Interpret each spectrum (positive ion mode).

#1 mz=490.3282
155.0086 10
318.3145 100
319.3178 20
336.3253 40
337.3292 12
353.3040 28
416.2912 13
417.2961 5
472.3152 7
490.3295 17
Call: Likely formula C25H48NO6P ([M+H]+, ion C25H49NO6P+). Class: Glycerophospholipids. (p = 0.84). Retention 7.3 min.
Fragment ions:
  155.0086 = C3H8O5P+
  318.3145 = C22H40N+
  336.3253 = C22H42NO+
  353.3040 = C22H41O3+
  416.2912 = C22H43NO4P+ loss of C3H6O2
  472.3152 = C25H47NO5P+ loss of H2O
  490.3295 = C25H49NO6P+ (precursor)
Candidates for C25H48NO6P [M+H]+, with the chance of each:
  6% CCC=CCC=CCC=CCCCCCCCCCCNCCOP(=O)(O)OCC(O)CO (in silico)
  4% CCCCCCCCC=CCCCCCCCCC#COCC(O)COP(=O)(O)OCCN
  90% something else

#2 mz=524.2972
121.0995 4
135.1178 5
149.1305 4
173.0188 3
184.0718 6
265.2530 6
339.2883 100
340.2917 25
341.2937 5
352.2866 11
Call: Ion formula C24H47NO9P+; adduct and structure open. Class: Glycerophospholipids. (p = 1.00). Retention 6.7 min.
Fragment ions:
  149.1305 = C11H17+
  339.2883 = C21H39O3+

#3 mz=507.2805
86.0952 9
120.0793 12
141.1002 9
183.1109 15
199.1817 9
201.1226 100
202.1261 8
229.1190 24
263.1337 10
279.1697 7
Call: Likely formula C25H38N4O7 ([M+H]+, ion C25H39N4O7+). (p = 0.99). Retention 4.3 min.
Fragment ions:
  86.0952 = C5H12N+
  120.0793 = C8H10N+
  183.1109 = C9H15N2O2+
  201.1226 = C9H17N2O3+
  229.1190 = C13H15N3O+•
  263.1337 = C9H19N4O5+
  279.1697 = C15H23N2O3+
Candidates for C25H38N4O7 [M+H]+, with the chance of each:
  4% CCC(C)C(NC(=O)C(CC(C)C)NC(=O)C(N)CC(=O)O)C(=O)NC(Cc1ccccc1)C(=O)O (in silico)
  3% CC(C)CC(NC(=O)C(N)CC(=O)O)C(=O)NC(CC(C)C)C(=O)NC(Cc1ccccc1)C(=O)O (in silico)
  3% CCC(C)C(NC(=O)C(N)CC(=O)O)C(=O)NC(C(=O)NC(Cc1ccccc1)C(=O)O)C(C)CC (in silico)
  90% something else

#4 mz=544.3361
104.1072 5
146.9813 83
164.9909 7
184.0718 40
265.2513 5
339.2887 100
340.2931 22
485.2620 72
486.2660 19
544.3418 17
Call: Ion formula C26H52NNaO7P+; adduct and structure open. Class: Glycerophospholipids. (p = 1.00). Retention 6.8 min.
Fragment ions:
  104.1072 = C5H14NO+
  146.9813 = C2H5NaO4P+
  164.9909 = C2H7NaO5P+
  265.2513 = C18H33O+
  339.2887 = C21H39O3+
  485.2620 = C23H43NaO7P+ loss of C3H9N

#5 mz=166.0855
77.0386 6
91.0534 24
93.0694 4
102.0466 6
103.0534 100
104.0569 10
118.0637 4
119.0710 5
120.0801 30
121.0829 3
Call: Ion formula C9H12NO2+; adduct and structure open. (p = 1.00). Retention 0.6 min.
Fragment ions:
  77.0386 = C6H5+ loss of C3H7NO2
  91.0534 = C7H7+ loss of C2H5NO2
  103.0534 = C8H7+ loss of CH5NO2
  118.0637 = C8H8N+ loss of CH4O2
  120.0801 = C8H10N+ loss of CH2O2

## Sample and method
Source: Homo sapiens
Acquired on: maXis
Run details: material: sputum; method: Bruker maXis Impact II, C18 reversed-phase LC-MS/MS; extract: ethyl acetate and methanol; clinical group: cystic fibrosis
Project: Longitudinal CF Sputum Samples
